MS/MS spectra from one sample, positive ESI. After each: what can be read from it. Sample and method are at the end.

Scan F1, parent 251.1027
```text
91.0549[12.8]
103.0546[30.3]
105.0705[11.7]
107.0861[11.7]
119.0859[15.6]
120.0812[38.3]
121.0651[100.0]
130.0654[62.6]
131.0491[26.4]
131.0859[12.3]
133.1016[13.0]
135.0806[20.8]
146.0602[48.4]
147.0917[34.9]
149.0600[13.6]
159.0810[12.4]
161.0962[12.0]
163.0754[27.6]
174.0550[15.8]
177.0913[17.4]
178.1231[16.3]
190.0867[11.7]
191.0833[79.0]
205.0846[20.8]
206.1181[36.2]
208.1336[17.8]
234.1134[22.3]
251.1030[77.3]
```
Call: Composition C12H15N2O4+; not identified further. It comes off at 3.3 min.
Fragment ions: 251.1030 C12H15N2O4+ (precursor); 190.0867 C11H12NO2+ (CH3NO2 lost); 177.0913 C11H13O2+ (CH2N2O2 lost); 174.0550 C10H8NO2+ (C2H7NO2 lost); 163.0754 C10H11O2+ (C2H4N2O2 lost); 161.0962 C11H13O+ (CH2N2O3 lost); 159.0810 C11H11O+ (CH4N2O3 lost); 149.0600 C9H9O2+; 147.0917 C9H11N2+; 146.0602 C9H8NO+; 135.0806 C9H11O+; 133.1016 C10H13+; 131.0859 C10H11+; 131.0491 C9H7O+; 130.0654 C9H8N+; 121.0651 C8H9O+; 120.0812 C8H10N+; 119.0859 C9H11+; 107.0861 C8H11+; 105.0705 C8H9+; 103.0546 C8H7+; 91.0549 C7H7+

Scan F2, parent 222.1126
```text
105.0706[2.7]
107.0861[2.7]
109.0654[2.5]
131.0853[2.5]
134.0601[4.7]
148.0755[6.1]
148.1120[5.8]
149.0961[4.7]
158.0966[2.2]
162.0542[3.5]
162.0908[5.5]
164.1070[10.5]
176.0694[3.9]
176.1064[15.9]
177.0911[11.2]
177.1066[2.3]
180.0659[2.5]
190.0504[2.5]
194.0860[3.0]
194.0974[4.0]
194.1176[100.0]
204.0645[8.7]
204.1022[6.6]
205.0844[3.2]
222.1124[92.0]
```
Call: Composition C12H16NO3+; not identified further. It comes off at 3.3 min.
Fragment ions: 222.1124 C12H16NO3+ (precursor); 204.1022 C12H14NO2+ (H2O lost); 194.1176 C11H16NO2+ (CO lost); 177.0911 C11H13O2+ (CH3NO lost); 164.1070 C10H14NO+ (C2H2O2 lost); 149.0961 C10H13O+ (C2H3NO2 lost); 148.1120 C10H14N+ (C2H2O3 lost); 148.0755 C9H10NO+ (C3H6O2 lost); 134.0601 C8H8NO+ (C4H8O2 lost)

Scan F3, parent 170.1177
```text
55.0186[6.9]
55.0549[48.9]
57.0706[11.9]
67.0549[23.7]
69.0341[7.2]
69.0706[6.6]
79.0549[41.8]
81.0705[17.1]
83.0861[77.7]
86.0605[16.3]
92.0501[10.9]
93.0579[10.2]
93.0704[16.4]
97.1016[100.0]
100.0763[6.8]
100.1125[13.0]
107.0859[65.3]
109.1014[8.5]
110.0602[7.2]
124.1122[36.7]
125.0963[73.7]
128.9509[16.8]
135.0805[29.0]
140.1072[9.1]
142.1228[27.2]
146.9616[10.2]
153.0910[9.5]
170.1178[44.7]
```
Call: Composition C9H16NO2+; not identified further. It comes off at 3.3 min.
Fragment ions: 170.1178 C9H16NO2+ (precursor); 153.0910 C9H13O2+ (NH3 lost); 142.1228 C8H16NO+ (CO lost); 140.1072 C8H14NO+ (CH2O lost); 135.0805 C9H11O+ (H2O + NH3 lost); 125.0963 C8H13O+ (CH3NO lost); 124.1122 C8H14N+ (CH2O2 lost); 110.0602 C6H8NO+ (C3H8O lost); 109.1014 C8H13+ (CH3NO2 lost); 107.0859 C8H11+ (CH5NO2 lost); 100.1125 C6H14N+ (C3H2O2 lost); 100.0763 C5H10NO+ (C4H6O lost); 97.1016 C7H13+ (C2H3NO2 lost); 93.0704 C7H9+ (C2H7NO2 lost); 93.0579 C6H7N+•; 92.0501 C6H6N+ (C3H10O2 lost); 86.0605 C4H8NO+ (C5H8O lost); 83.0861 C6H11+ (C3H5NO2 lost); 81.0705 C6H9+ (C3H7NO2 lost); 79.0549 C6H7+ (C3H9NO2 lost); 69.0706 C5H9+; 69.0341 C4H5O+; 67.0549 C5H7+; 57.0706 C4H9+; 55.0549 C4H7+; 55.0186 C3H3O+

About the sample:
Instrument: Q Exactive HF
Study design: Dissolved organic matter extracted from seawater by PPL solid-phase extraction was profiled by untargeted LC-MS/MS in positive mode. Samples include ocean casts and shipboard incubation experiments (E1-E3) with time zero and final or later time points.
Method: LC-MS/MS positive mode, Q Exactive HF
Run type: blank
Data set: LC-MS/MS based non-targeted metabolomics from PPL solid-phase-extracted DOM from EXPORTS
Tags: DOM, LC-MS/MS
MassIVE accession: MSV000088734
